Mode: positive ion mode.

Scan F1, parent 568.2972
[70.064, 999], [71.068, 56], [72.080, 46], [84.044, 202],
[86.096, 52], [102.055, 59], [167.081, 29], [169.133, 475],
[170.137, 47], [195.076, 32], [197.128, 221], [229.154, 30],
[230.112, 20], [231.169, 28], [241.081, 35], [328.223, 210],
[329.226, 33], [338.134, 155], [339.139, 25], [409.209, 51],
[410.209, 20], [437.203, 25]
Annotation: Ion C26H42N5O9+, likely [M+H]+ of C26H41N5O9; structure open. Likely class: Polypeptides. It comes off at 8.8 min.
Candidates for C26H41N5O9 [M+H]+, with the chance of each: CC(C)CC(NC(=O)C(NC(=O)C1CCCN1C(=O)C(CCC(=O)O)NC(=O)C1CCC(=O)N1)C(C)C)C(=O)O (in silico): 12%; something else: 88%
Peak formulas, by exact mass: m/z 70.064 C4H8N+; m/z 72.080 C4H10N+; m/z 84.044 C4H6NO+; m/z 86.096 C5H12N+; m/z 102.055 C4H8NO2+; m/z 169.133 C9H17N2O+; m/z 197.128 C10H17N2O2+; m/z 328.223 C16H30N3O4+; m/z 338.134 C15H20N3O6+; m/z 409.209 C19H29N4O6+

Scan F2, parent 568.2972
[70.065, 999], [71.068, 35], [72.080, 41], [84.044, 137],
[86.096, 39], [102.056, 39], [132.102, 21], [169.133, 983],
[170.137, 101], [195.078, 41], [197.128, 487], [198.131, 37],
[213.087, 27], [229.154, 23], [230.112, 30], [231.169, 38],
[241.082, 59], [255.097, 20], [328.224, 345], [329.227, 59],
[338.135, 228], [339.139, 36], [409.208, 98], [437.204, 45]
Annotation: Ion C26H42N5O9+, likely [M+H]+ of C26H41N5O9; structure open. Likely class: Polypeptides. It comes off at 8.8 min.
Candidates for C26H41N5O9 [M+H]+, with the chance of each: CC(C)CC(NC(=O)C(NC(=O)C1CCCN1C(=O)C(CCC(=O)O)NC(=O)C1CCC(=O)N1)C(C)C)C(=O)O (in silico): 12%; something else: 88%
Peak formulas, by exact mass: m/z 70.065 C4H8N+; m/z 72.080 C4H10N+; m/z 84.044 C4H6NO+; m/z 169.133 C9H17N2O+; m/z 197.128 C10H17N2O2+; m/z 241.082 C10H13N2O5+; m/z 328.224 C16H30N3O4+; m/z 338.135 C15H20N3O6+; m/z 409.208 C19H29N4O6+; m/z 437.204 C20H29N4O7+

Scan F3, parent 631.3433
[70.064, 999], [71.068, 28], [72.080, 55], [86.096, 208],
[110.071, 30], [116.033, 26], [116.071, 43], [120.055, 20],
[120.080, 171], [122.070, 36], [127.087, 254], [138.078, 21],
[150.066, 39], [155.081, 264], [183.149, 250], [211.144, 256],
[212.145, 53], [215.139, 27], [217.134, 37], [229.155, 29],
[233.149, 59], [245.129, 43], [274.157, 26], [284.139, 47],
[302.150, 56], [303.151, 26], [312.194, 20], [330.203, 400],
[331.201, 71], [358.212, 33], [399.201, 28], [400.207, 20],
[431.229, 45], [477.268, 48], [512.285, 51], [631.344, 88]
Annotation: Ion C31H47N6O8+, likely [M+H]+ of C31H46N6O8; structure open. Likely class: Polypeptides. It comes off at 8.8 min.
Peak formulas, by exact mass: m/z 70.064 C4H8N+; m/z 72.080 C4H10N+; m/z 86.096 C5H12N+; m/z 116.071 C5H10NO2+; m/z 120.080 C8H10N+; m/z 127.087 C6H11N2O+; m/z 155.081 C7H11N2O2+; m/z 183.149 C10H19N2O+; m/z 211.144 C11H19N2O2+; m/z 233.149 C10H21N2O4+; m/z 245.129 C14H17N2O2+; m/z 284.139 C16H18N3O2+; m/z 302.150 C16H20N3O3+; m/z 330.203 C15H28N3O5+; m/z 331.201 C19H27N2O3+; m/z 431.229 C22H31N4O5+; m/z 477.268 C19H37N6O8+; m/z 512.285 C27H38N5O5+; m/z 631.344 precursor

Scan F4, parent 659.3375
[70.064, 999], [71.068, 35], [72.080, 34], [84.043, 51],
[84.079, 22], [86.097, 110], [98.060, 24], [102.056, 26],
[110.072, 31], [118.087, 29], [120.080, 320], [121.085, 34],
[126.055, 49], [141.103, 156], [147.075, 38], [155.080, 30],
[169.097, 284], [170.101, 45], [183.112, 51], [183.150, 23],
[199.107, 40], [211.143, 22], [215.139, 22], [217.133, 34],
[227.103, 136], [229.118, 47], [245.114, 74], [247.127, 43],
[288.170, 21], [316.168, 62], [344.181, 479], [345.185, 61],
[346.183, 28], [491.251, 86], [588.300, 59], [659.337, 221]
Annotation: Ion C32H47N6O9+, likely [M+H]+ of C32H46N6O9; structure open. Likely class: Carboxylic acids and derivatives. It comes off at 8.8 min.
Candidates for C32H46N6O9 [M+H]+, with the chance of each: CC(N)C(=O)N1CCCC1C(=O)NC(Cc1ccccc1)C(=O)N1CCCC1C(=O)NC(CCC(=O)O)C(=O)NC(C(=O)O)C(C)C (in silico): 24%; something else: 76%
Peak formulas, by exact mass: m/z 70.064 C4H8N+; m/z 86.097 C5H12N+; m/z 120.080 C8H10N+; m/z 126.055 C6H8NO2+; m/z 141.103 C7H13N2O+; m/z 169.097 C8H13N2O2+; m/z 183.112 C9H15N2O2+; m/z 227.103 C10H15N2O4+; m/z 229.118 C10H17N2O4+; m/z 344.181 C15H26N3O6+; m/z 659.337 precursor

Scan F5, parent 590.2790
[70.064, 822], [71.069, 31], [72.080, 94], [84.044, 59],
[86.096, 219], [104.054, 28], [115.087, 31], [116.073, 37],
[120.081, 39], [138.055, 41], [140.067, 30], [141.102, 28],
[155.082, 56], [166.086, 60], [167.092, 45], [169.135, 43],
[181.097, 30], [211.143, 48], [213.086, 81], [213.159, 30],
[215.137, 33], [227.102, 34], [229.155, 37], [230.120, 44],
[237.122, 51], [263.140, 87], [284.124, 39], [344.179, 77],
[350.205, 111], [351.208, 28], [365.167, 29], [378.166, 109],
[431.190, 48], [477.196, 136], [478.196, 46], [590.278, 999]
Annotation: Ion C26H41N5NaO9+, likely [M+Na]+ of C26H41N5O9; structure open. Likely class: Polypeptides. Another ion of the same compound would help confirm this. It comes off at 8.8 min.
Peak formulas, by exact mass: m/z 70.064 C4H8N+; m/z 72.080 C4H10N+; m/z 84.044 C4H6NO+; m/z 86.096 C5H12N+; m/z 120.081 C8H10N+; m/z 138.055 C7H8NO2+; m/z 166.086 C9H12NO2+; m/z 211.143 C11H19N2O2+; m/z 229.155 C11H21N2O3+; m/z 237.122 C10H18N2NaO3+; m/z 263.140 C14H19N2O3+; m/z 284.124 C12H18N3O5+; m/z 378.166 C18H24N3O6+; m/z 431.190 C19H28N4NaO6+; m/z 477.196 C20H30N4NaO8+; m/z 590.278 precursor

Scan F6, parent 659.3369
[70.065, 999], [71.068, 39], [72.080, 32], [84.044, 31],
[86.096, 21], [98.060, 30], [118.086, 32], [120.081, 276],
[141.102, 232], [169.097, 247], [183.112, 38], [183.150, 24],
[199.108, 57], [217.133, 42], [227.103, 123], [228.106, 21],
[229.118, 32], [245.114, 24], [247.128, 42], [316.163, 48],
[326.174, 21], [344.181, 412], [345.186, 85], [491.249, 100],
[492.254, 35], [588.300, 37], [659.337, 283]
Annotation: Ion C32H47N6O9+, likely [M+H]+ of C32H46N6O9; structure open. Likely class: Carboxylic acids and derivatives. It comes off at 8.8 min.
Candidates for C32H46N6O9 [M+H]+, with the chance of each: CC(N)C(=O)N1CCCC1C(=O)NC(Cc1ccccc1)C(=O)N1CCCC1C(=O)NC(CCC(=O)O)C(=O)NC(C(=O)O)C(C)C (in silico): 24%; something else: 76%
Peak formulas, by exact mass: m/z 70.065 C4H8N+; m/z 120.081 C8H10N+; m/z 141.102 C7H13N2O+; m/z 169.097 C8H13N2O2+; m/z 199.108 C9H15N2O3+; m/z 217.133 C13H17N2O+; m/z 227.103 C10H15N2O4+; m/z 247.128 C10H19N2O5+; m/z 344.181 C15H26N3O6+; m/z 491.249 C24H35N4O7+; m/z 659.337 precursor

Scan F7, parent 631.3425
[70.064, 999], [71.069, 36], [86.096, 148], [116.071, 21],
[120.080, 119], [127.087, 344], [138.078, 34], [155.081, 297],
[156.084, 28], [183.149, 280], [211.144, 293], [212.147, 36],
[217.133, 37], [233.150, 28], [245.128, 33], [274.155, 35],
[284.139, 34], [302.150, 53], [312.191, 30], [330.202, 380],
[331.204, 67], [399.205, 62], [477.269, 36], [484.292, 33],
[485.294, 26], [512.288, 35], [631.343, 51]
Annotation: Ion C31H47N6O8+, likely [M+H]+ of C31H46N6O8; structure open. Likely class: Polypeptides. It comes off at 8.8 min.
Peak formulas, by exact mass: m/z 70.064 C4H8N+; m/z 86.096 C5H12N+; m/z 120.080 C8H10N+; m/z 127.087 C6H11N2O+; m/z 155.081 C7H11N2O2+; m/z 183.149 C10H19N2O+; m/z 211.144 C11H19N2O2+; m/z 302.150 C16H20N3O3+; m/z 330.202 C15H28N3O5+; m/z 631.343 precursor

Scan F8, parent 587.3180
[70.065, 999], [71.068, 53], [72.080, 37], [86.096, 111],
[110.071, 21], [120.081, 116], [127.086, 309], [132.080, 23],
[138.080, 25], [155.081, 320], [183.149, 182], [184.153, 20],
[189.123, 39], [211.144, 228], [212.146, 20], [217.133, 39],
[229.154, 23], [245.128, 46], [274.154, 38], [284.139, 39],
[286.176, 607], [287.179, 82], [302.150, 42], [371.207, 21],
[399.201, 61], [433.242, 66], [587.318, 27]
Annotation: Ion C29H43N6O7+, likely [M+H]+ of C29H42N6O7; structure open. Likely class: Polypeptides. It comes off at 9.0 min.
Candidates for C29H42N6O7 [M+H]+, with the chance of each: CC(C)CC(NC(=O)C1CCCN1C(=O)C(Cc1ccccc1)NC(=O)C1CCCN1C(=O)CN)C(=O)NCC(=O)O (in silico): 18%; something else: 82%
Peak formulas, by exact mass: m/z 70.065 C4H8N+; m/z 86.096 C5H12N+; m/z 120.081 C8H10N+; m/z 127.086 C6H11N2O+; m/z 155.081 C7H11N2O2+; m/z 183.149 C10H19N2O+; m/z 211.144 C11H19N2O2+; m/z 245.128 C14H17N2O2+; m/z 286.176 C13H24N3O4+; m/z 302.150 C16H20N3O3+; m/z 433.242 C17H33N6O7+; m/z 587.318 precursor

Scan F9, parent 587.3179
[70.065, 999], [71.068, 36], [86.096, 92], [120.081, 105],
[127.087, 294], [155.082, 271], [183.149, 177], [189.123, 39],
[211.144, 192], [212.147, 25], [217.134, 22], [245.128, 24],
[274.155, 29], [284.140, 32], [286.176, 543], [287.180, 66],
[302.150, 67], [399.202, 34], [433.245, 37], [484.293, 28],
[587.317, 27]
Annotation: Ion C29H43N6O7+, likely [M+H]+ of C29H42N6O7; structure open. Likely class: Polypeptides. It comes off at 9.0 min.
Candidates for C29H42N6O7 [M+H]+, with the chance of each: CC(C)CC(NC(=O)C1CCCN1C(=O)C(Cc1ccccc1)NC(=O)C1CCCN1C(=O)CN)C(=O)NCC(=O)O (in silico): 18%; something else: 82%
Peak formulas, by exact mass: m/z 70.065 C4H8N+; m/z 86.096 C5H12N+; m/z 120.081 C8H10N+; m/z 127.087 C6H11N2O+; m/z 155.082 C7H11N2O2+; m/z 183.149 C10H19N2O+; m/z 211.144 C11H19N2O2+; m/z 286.176 C13H24N3O4+; m/z 302.150 C16H20N3O3+; m/z 587.317 precursor

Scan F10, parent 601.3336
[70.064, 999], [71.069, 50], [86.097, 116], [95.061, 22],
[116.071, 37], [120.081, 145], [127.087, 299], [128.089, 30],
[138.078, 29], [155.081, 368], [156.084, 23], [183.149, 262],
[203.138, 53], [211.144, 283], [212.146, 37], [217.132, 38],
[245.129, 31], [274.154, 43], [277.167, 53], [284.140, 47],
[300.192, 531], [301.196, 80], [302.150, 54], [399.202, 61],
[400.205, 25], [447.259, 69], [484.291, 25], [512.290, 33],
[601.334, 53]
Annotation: Ion C30H45N6O7+, likely [M+H]+ of C30H44N6O7; structure open. Likely class: Polypeptides. It comes off at 9.0 min.
Candidates for C30H44N6O7 [M+H]+, with the chance of each: CC(C)CC(NC(=O)C1CCCN1C(=O)C(Cc1ccccc1)NC(=O)C1CCCN1C(=O)CN)C(=O)NC(C)C(=O)O (in silico): 8%; CCC(C)C(NC(=O)C1CCCN1C(=O)C(Cc1ccccc1)NC(=O)C1CCCN1C(=O)CN)C(=O)NC(C)C(=O)O (in silico): 4%; something else: 88%
Peak formulas, by exact mass: m/z 70.064 C4H8N+; m/z 86.097 C5H12N+; m/z 120.081 C8H10N+; m/z 127.087 C6H11N2O+; m/z 155.081 C7H11N2O2+; m/z 183.149 C10H19N2O+; m/z 211.144 C11H19N2O2+; m/z 274.154 C15H20N3O2+; m/z 277.167 C14H21N4O2+; m/z 284.140 C16H18N3O2+; m/z 300.192 C14H26N3O4+; m/z 302.150 C16H20N3O3+; m/z 399.202 C21H27N4O4+; m/z 447.259 C23H35N4O5+; m/z 601.334 precursor

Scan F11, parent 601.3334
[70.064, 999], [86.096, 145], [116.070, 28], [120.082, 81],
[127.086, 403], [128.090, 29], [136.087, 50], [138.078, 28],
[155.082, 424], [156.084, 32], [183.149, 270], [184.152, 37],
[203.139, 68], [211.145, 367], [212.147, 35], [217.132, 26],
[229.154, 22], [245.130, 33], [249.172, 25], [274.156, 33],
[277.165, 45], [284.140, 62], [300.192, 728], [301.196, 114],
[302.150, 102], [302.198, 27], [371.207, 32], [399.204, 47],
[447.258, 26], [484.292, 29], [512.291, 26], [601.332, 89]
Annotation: Ion C30H45N6O7+, likely [M+H]+ of C30H44N6O7; structure open. Likely class: Polypeptides. It comes off at 9.0 min.
Candidates for C30H44N6O7 [M+H]+, with the chance of each: CC(C)CC(NC(=O)C1CCCN1C(=O)C(Cc1ccccc1)NC(=O)C1CCCN1C(=O)CN)C(=O)NC(C)C(=O)O (in silico): 8%; CCC(C)C(NC(=O)C1CCCN1C(=O)C(Cc1ccccc1)NC(=O)C1CCCN1C(=O)CN)C(=O)NC(C)C(=O)O (in silico): 4%; something else: 88%
Peak formulas, by exact mass: m/z 70.064 C4H8N+; m/z 86.096 C5H12N+; m/z 127.086 C6H11N2O+; m/z 136.087 C7H10N3+; m/z 155.082 C7H11N2O2+; m/z 183.149 C10H19N2O+; m/z 203.139 C9H19N2O3+; m/z 211.145 C11H19N2O2+; m/z 300.192 C14H26N3O4+; m/z 302.150 C16H20N3O3+; m/z 601.332 precursor

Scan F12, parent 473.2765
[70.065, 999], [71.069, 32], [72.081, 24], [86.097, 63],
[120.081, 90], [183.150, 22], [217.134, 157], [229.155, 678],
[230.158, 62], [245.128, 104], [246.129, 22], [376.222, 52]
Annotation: Ion C25H37N4O5+, likely [M+H]+ of C25H36N4O5; structure open. Likely class: Polypeptides. It comes off at 9.1 min.
Candidates for C25H36N4O5 [M+H]+, with the chance of each: CCC(C)C(NC(=O)C1CCCN1C(=O)C(Cc1ccccc1)NC(=O)C1CCCN1)C(=O)O (in silico): 16%; CC(C)CC(NC(=O)C1CCCN1C(=O)C(Cc1ccccc1)NC(=O)C1CCCN1)C(=O)O (in silico): 5%; something else: 79%
Peak formulas, by exact mass: m/z 70.065 C4H8N+; m/z 86.097 C5H12N+; m/z 120.081 C8H10N+; m/z 217.134 C13H17N2O+; m/z 229.155 C11H21N2O3+; m/z 245.128 C14H17N2O2+; m/z 376.222 C20H30N3O4+ (loss of C5H7NO)

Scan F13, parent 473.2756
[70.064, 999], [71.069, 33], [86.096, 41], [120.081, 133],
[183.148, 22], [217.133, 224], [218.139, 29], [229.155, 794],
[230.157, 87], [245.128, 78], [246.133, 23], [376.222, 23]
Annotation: Ion formula C25H37N4O5+; adduct and structure open. Likely class: Polypeptides. It comes off at 9.1 min.
Peak formulas, by exact mass: m/z 70.064 C4H8N+; m/z 86.096 C5H12N+; m/z 120.081 C8H10N+; m/z 217.133 C13H17N2O+; m/z 229.155 C11H21N2O3+; m/z 245.128 C14H17N2O2+

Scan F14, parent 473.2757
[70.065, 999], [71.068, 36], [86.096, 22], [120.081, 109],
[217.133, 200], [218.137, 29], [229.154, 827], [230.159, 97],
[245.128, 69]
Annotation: Ion formula C25H37N4O5+; adduct and structure open. Likely class: Polypeptides. It comes off at 9.1 min.
Peak formulas, by exact mass: m/z 70.065 C4H8N+; m/z 120.081 C8H10N+; m/z 217.133 C13H17N2O+; m/z 229.154 C11H21N2O3+; m/z 245.128 C14H17N2O2+

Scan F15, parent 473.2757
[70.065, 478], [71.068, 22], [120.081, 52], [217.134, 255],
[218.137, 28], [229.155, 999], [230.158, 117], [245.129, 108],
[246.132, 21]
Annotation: Ion formula C25H37N4O5+; adduct and structure open. Likely class: Polypeptides. It comes off at 9.1 min.
Peak formulas, by exact mass: m/z 70.065 C4H8N+; m/z 120.081 C8H10N+; m/z 217.134 C13H17N2O+; m/z 229.155 C11H21N2O3+; m/z 245.129 C14H17N2O2+

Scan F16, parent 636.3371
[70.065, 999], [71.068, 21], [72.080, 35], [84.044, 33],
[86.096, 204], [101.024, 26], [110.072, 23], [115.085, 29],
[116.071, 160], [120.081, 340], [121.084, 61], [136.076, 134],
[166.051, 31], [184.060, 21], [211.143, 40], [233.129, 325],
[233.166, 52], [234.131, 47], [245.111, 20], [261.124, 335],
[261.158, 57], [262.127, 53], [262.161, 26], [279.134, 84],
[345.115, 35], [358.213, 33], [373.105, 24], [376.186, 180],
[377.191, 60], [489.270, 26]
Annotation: Ion C34H46N5O7+, likely [M+H]+ of C34H45N5O7; structure open. It comes off at 9.1 min.
Candidates for C34H45N5O7 [M+H]+, with the chance of each: CCC(C)C(NC(=O)C(N)Cc1ccccc1)C(=O)N1CCCC1C(=O)NC(Cc1ccc(O)cc1)C(=O)N1CCCC1C(=O)O (in silico): 7%; CC(C)CC(NC(=O)C(N)Cc1ccccc1)C(=O)N1CCCC1C(=O)NC(Cc1ccc(O)cc1)C(=O)N1CCCC1C(=O)O (in silico): 3%; something else: 90%
Peak formulas, by exact mass: m/z 70.065 C4H8N+; m/z 86.096 C5H12N+; m/z 116.071 C5H10NO2+; m/z 120.081 C8H10N+; m/z 136.076 C8H10NO+; m/z 233.129 C13H17N2O2+; m/z 261.124 C14H17N2O3+; m/z 279.134 C14H19N2O4+; m/z 376.186 C19H26N3O5+

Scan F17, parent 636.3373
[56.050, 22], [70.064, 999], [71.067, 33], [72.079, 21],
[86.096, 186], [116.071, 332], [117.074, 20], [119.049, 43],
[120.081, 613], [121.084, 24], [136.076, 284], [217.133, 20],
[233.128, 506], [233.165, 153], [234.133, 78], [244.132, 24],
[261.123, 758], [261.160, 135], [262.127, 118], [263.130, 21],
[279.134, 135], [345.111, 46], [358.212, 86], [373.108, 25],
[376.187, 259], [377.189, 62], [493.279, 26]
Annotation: Ion C34H46N5O7+, likely [M+H]+ of C34H45N5O7; structure open. It comes off at 9.1 min.
Candidates for C34H45N5O7 [M+H]+, with the chance of each: CCC(C)C(NC(=O)C(N)Cc1ccccc1)C(=O)N1CCCC1C(=O)NC(Cc1ccc(O)cc1)C(=O)N1CCCC1C(=O)O (in silico): 7%; CC(C)CC(NC(=O)C(N)Cc1ccccc1)C(=O)N1CCCC1C(=O)NC(Cc1ccc(O)cc1)C(=O)N1CCCC1C(=O)O (in silico): 3%; something else: 90%
Peak formulas, by exact mass: m/z 70.064 C4H8N+; m/z 86.096 C5H12N+; m/z 116.071 C5H10NO2+; m/z 119.049 C8H7O+; m/z 120.081 C8H10N+; m/z 136.076 C8H10NO+; m/z 233.128 C13H17N2O2+; m/z 233.165 C14H21N2O+; m/z 261.123 C14H17N2O3+; m/z 261.160 C15H21N2O2+; m/z 279.134 C14H19N2O4+; m/z 358.212 C20H28N3O3+; m/z 376.187 C19H26N3O5+

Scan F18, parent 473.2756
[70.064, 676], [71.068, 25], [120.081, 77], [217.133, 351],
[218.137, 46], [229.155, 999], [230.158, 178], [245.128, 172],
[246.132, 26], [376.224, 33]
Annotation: Ion C25H37N4O5+, likely [M+H]+ of C25H36N4O5; structure open. Likely class: Polypeptides. It comes off at 9.1 min.
Candidates for C25H36N4O5 [M+H]+, with the chance of each: CCC(C)C(NC(=O)C1CCCN1C(=O)C(Cc1ccccc1)NC(=O)C1CCCN1)C(=O)O (in silico): 16%; CC(C)CC(NC(=O)C1CCCN1C(=O)C(Cc1ccccc1)NC(=O)C1CCCN1)C(=O)O (in silico): 5%; something else: 79%
Peak formulas, by exact mass: m/z 70.064 C4H8N+; m/z 120.081 C8H10N+; m/z 217.133 C13H17N2O+; m/z 229.155 C11H21N2O3+; m/z 245.128 C14H17N2O2+

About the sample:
Source: Pseudomonas aeruginosa
MS platform: timsTOF Pro
This injection: medium: LB medium; method: reversed-phase C18 LC-MS, ESI positive, timsTOF Pro; time: grown to OD600 about 2; strain: isolate MHH17546; extract: methanol; material: bacterial cell pellet
Study: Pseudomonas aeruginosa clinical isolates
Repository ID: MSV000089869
